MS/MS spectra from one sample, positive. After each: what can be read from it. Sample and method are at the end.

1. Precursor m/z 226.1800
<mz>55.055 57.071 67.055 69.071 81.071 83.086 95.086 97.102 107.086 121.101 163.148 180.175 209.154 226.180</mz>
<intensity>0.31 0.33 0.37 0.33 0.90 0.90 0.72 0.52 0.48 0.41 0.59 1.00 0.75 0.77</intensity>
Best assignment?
The ion is C13H24NO2+. It comes off at 8.3 min.
Assigned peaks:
226.180 precursor
209.154 C13H21O2+
180.175 C12H22N+
163.148 C12H19+
121.101 C9H13+
107.086 C8H11+
97.102 C7H13+
95.086 C7H11+
83.086 C6H11+
81.071 C6H9+
69.071 C5H9+
67.055 C5H7+
57.071 C4H9+
55.055 C4H7+

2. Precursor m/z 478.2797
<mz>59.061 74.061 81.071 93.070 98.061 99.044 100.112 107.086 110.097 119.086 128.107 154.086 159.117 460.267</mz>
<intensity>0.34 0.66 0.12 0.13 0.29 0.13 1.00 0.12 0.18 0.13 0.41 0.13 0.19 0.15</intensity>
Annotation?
The ion is C26H40NO7+. It comes off at 8.4 min.
Assigned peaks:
159.117 C12H15+
154.086 C8H12NO2+
128.107 C7H14NO+
119.086 C9H11+
110.097 C7H12N+
107.086 C8H11+
100.112 C6H14N+
99.044 C5H7O2+
98.061 C5H8NO+
93.070 C7H9+
81.071 C6H9+
74.061 C3H8NO+

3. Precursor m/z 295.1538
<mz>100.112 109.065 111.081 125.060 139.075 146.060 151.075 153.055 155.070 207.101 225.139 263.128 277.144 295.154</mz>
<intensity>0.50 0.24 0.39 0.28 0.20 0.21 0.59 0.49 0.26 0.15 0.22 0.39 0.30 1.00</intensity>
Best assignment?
The ion is C16H23O5+. It comes off at 8.4 min.
Assigned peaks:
295.154 precursor
277.144 C16H21O4+
263.128 C15H19O4+
207.101 C12H15O3+
155.070 C8H11O3+
153.055 C8H9O3+
151.075 C9H11O2+
139.075 C8H11O2+
125.060 C7H9O2+
111.081 C7H11O+
109.065 C7H9O+

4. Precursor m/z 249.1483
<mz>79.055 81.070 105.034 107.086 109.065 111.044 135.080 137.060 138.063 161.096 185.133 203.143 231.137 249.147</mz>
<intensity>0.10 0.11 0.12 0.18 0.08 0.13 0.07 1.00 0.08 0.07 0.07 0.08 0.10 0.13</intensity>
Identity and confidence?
The ion is C15H21O3+. It comes off at 8.4 min.
Assigned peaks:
249.147 precursor
203.143 C14H19O+
185.133 C14H17+
161.096 C11H13O+
137.060 C8H9O2+
135.080 C9H11O+
111.044 C6H7O2+
109.065 C7H9O+
107.086 C8H11+
105.034 C7H5O+
81.070 C6H9+
79.055 C6H7+

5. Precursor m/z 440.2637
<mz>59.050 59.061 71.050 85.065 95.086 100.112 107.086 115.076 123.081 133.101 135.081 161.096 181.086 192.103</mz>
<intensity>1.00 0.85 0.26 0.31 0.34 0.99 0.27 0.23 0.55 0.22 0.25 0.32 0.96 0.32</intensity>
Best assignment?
The ion is C23H38NO7+. It comes off at 8.4 min.
Assigned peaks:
192.103 C11H14NO2+
181.086 C10H13O3+
161.096 C11H13O+
135.081 C9H11O+
133.101 C10H13+
123.081 C8H11O+
115.076 C6H11O2+
107.086 C8H11+
95.086 C7H11+
85.065 C5H9O+
71.050 C4H7O+
59.050 C3H7O+

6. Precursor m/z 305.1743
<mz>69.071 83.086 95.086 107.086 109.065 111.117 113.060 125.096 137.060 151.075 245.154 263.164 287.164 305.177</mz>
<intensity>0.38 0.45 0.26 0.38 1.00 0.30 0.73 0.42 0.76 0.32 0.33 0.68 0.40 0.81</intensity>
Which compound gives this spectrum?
The ion is C18H25O4+. It comes off at 8.5 min.
Assigned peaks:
305.177 precursor
287.164 C18H23O3+
263.164 C16H23O3+
245.154 C16H21O2+
151.075 C9H11O2+
137.060 C8H9O2+
125.096 C8H13O+
113.060 C6H9O2+
111.117 C8H15+
109.065 C7H9O+
107.086 C8H11+
95.086 C7H11+
83.086 C6H11+
69.071 C5H9+

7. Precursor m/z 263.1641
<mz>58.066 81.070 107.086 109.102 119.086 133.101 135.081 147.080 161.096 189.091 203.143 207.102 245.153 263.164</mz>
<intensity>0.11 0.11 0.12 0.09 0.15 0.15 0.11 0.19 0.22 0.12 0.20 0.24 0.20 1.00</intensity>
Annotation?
The ion is C16H23O3+. May be an in-source fragment. It comes off at 8.7 min.
Assigned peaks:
263.164 precursor
245.153 C16H21O2+
207.102 C12H15O3+
203.143 C14H19O+
189.091 C12H13O2+
161.096 C11H13O+
147.080 C10H11O+
135.081 C9H11O+
133.101 C10H13+
119.086 C9H11+
109.102 C8H13+
107.086 C8H11+
81.070 C6H9+

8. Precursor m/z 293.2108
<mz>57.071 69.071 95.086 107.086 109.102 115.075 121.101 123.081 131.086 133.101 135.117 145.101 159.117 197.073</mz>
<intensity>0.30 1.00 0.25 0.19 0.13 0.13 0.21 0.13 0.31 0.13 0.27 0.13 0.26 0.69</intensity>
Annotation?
The ion is C18H29O3+. It comes off at 8.8 min.
Assigned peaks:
159.117 C12H15+
145.101 C11H13+
135.117 C10H15+
133.101 C10H13+
131.086 C10H11+
123.081 C8H11O+
121.101 C9H13+
115.075 C6H11O2+
109.102 C8H13+
107.086 C8H11+
95.086 C7H11+
69.071 C5H9+
57.071 C4H9+

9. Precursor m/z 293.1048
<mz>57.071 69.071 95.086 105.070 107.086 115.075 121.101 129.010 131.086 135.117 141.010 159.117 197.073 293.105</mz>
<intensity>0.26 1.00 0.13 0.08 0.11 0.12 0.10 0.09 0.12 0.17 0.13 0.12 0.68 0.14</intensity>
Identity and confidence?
Climbazole, CC(C)(C)C(=O)C(Oc1ccc(Cl)cc1)n1ccnc1 or a close isomer (C15H17ClN2O2, [M+H]+). It comes off at 8.9 min.
Structure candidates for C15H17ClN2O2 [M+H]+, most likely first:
Climbazole, CC(C)(C)C(=O)C(Oc1ccc(Cl)cc1)n1ccnc1, p=0.31
none of these, p=0.69
Assigned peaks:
293.105 precursor
197.073 C11H14ClO+
159.117 C12H15+
141.010 C7H6ClO+
135.117 C10H15+
131.086 C10H11+
129.010 C6H6ClO+
121.101 C9H13+
115.075 C6H11O2+
107.086 C8H11+
105.070 C8H9+
95.086 C7H11+
69.071 C5H9+
57.071 C4H9+

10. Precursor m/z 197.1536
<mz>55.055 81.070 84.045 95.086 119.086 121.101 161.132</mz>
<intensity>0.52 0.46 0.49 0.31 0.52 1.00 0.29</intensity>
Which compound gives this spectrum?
The ion is C12H21O2+. It comes off at 8.9 min.
Assigned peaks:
161.132 C12H17+
121.101 C9H13+
119.086 C9H11+
95.086 C7H11+
81.070 C6H9+
55.055 C4H7+

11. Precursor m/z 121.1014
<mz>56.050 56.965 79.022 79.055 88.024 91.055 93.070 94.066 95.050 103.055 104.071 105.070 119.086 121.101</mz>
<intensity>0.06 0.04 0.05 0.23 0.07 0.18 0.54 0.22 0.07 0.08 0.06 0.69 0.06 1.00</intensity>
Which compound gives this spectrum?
The ion is C9H13+. It comes off at 8.9 min.
Assigned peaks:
121.101 precursor
105.070 C8H9+
93.070 C7H9+
91.055 C7H7+
79.055 C6H7+

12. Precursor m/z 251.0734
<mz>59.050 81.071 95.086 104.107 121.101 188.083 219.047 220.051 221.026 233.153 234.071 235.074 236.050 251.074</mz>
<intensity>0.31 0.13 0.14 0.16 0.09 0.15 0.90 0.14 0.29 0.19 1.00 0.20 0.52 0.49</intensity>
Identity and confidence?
Likely formula C13H14O3S ([M+H]+, ion C13H15O3S+). It comes off at 9.1 min.
Structure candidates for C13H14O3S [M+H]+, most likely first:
Dichocetide B, COc1cc([S+](C)[O-])c(OC)c2ccccc12, p=0.34
none of these, p=0.66
Assigned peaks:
251.074 precursor
236.050 C12H12O3S+•
234.071 C13H14O2S+•
221.026 C11H9O3S+
219.047 C12H11O2S+
188.083 C12H12O2+•
121.101 C9H13+
95.086 C7H11+
81.071 C6H9+
59.050 C3H7O+

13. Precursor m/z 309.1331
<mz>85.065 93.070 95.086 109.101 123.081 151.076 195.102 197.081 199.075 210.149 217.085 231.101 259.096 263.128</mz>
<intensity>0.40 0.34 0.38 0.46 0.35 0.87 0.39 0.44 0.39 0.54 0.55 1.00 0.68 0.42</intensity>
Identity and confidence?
Likely formula C16H20O6 ([M+H]+, ion C16H21O6+). It comes off at 9.1 min.
Structure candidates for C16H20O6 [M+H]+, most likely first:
COC1=C(OC)C(=O)C(CC=C(C)CCC(=O)O)=C(C)C1=O, p=0.10
COC1=C(OC)C(=O)C(CCC2(C)CCC(=O)O2)=C(C)C1=O, p=0.07
COCC12C(=O)C(OC)=CC(=O)C1CC=C(C)C2CC(=O)O, p=0.05
none of these, p=0.78
Assigned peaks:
263.128 C15H19O4+
259.096 C15H15O4+
231.101 C14H15O3+
217.085 C13H13O3+
199.075 C13H11O2+
197.081 C10H13O4+
195.102 C11H15O3+
151.076 C9H11O2+
123.081 C8H11O+
109.101 C8H13+
95.086 C7H11+
93.070 C7H9+
85.065 C5H9O+

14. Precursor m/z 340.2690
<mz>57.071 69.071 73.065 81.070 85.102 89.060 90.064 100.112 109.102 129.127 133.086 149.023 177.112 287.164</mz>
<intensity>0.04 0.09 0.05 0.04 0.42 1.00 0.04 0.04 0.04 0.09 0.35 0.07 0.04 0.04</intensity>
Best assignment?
Likely formula C16H34O6 ([M+NH4]+, ion C16H38NO6+). Class: Organooxygen compounds. It comes off at 9.3 min.
Structure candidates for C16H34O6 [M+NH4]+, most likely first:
2-[2-[2-[2-(2-hexoxyethoxy)ethoxy]ethoxy]ethoxy]ethanol, CCCCCCOCCOCCOCCOCCOCCO, p=0.30
CC(C)CCCOCCOCCOCCOCCOCCO, p=0.12
CCC(C)CCOCCOCCOCCOCCOCCO, p=0.11
none of these, p=0.47
Assigned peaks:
177.112 C8H17O4+
133.086 C6H13O3+
129.127 C8H17O+
89.060 C4H9O2+
85.102 C6H13+
73.065 C4H9O+
69.071 C5H9+

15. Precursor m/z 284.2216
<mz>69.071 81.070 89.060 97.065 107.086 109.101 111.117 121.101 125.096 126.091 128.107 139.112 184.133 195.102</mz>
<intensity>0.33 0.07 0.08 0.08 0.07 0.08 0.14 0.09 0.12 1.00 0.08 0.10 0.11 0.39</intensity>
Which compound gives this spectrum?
The ion is C16H30NO3+. It comes off at 9.3 min.
Assigned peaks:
184.133 C10H18NO2+
139.112 C9H15O+
128.107 C7H14NO+
126.091 C7H12NO+
125.096 C8H13O+
121.101 C9H13+
111.117 C8H15+
109.101 C8H13+
107.086 C8H11+
97.065 C6H9O+
81.070 C6H9+
69.071 C5H9+

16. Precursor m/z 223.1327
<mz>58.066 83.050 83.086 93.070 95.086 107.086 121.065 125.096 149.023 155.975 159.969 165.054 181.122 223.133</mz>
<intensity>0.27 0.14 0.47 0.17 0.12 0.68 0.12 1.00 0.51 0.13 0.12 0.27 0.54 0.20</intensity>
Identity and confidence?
The ion is C13H19O3+. It comes off at 9.4 min.
Assigned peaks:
223.133 precursor
181.122 C11H17O2+
165.054 C9H9O3+
125.096 C8H13O+
121.065 C8H9O+
107.086 C8H11+
95.086 C7H11+
93.070 C7H9+
83.086 C6H11+
83.050 C5H7O+

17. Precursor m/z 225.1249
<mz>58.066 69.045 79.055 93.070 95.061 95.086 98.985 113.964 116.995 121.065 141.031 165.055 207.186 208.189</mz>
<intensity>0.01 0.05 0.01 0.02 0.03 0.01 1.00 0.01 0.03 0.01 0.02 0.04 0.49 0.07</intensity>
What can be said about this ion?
Likely formula C9H21O4P ([M+H]+, ion C9H22O4P+). Class: Organic phosphoric acids and derivatives. It comes off at 9.4 min.
Assigned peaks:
98.985 H4O4P+

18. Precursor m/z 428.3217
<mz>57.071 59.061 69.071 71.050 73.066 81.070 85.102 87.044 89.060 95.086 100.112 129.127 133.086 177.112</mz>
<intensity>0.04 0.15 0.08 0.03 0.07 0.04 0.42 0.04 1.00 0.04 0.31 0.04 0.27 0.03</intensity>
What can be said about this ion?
The ion is C20H46NO8+. Class: Organooxygen compounds. It comes off at 9.5 min.
Assigned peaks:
133.086 C6H13O3+
129.127 C8H17O+
95.086 C7H11+
89.060 C4H9O2+
85.102 C6H13+
73.066 C4H9O+
69.071 C5H9+

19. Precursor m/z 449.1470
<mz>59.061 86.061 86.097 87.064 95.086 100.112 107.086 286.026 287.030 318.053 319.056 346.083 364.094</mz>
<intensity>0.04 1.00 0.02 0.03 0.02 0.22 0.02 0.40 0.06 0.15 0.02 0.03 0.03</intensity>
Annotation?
Likely formula C22H25ClN2O6 ([M+H]+, ion C22H26ClN2O6+). It comes off at 9.5 min.
Structure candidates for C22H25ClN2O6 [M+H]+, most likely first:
CCOC(=O)c1c(COCCNC(C)=O)nc(C)c(C(=O)OC)c1-c1ccccc1Cl (in silico), p=0.20
none of these, p=0.80
Assigned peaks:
318.053 C16H13ClNO4+
286.026 C15H9ClNO3+
100.112 C6H14N+
86.061 C4H8NO+

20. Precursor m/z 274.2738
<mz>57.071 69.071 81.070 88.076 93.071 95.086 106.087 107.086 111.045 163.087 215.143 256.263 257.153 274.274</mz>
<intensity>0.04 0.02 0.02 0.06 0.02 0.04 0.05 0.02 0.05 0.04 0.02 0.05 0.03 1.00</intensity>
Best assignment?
The ion is C16H36NO2+. It comes off at 9.6 min.
Structure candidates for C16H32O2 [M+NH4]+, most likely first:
Palmitic acid, CCCCCCCCCCCCCCCC(=O)O, p=0.25
Methyl pentadecanoate, CCCCCCCCCCCCCCC(=O)OC, p=0.18
none of these, p=0.57
Assigned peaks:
274.274 precursor
256.263 C16H34NO+
107.086 C8H11+
106.087 C4H12NO2+
95.086 C7H11+
93.071 C7H9+
88.076 C4H10NO+
81.070 C6H9+
69.071 C5H9+
57.071 C4H9+

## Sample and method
Study organism: Water
Study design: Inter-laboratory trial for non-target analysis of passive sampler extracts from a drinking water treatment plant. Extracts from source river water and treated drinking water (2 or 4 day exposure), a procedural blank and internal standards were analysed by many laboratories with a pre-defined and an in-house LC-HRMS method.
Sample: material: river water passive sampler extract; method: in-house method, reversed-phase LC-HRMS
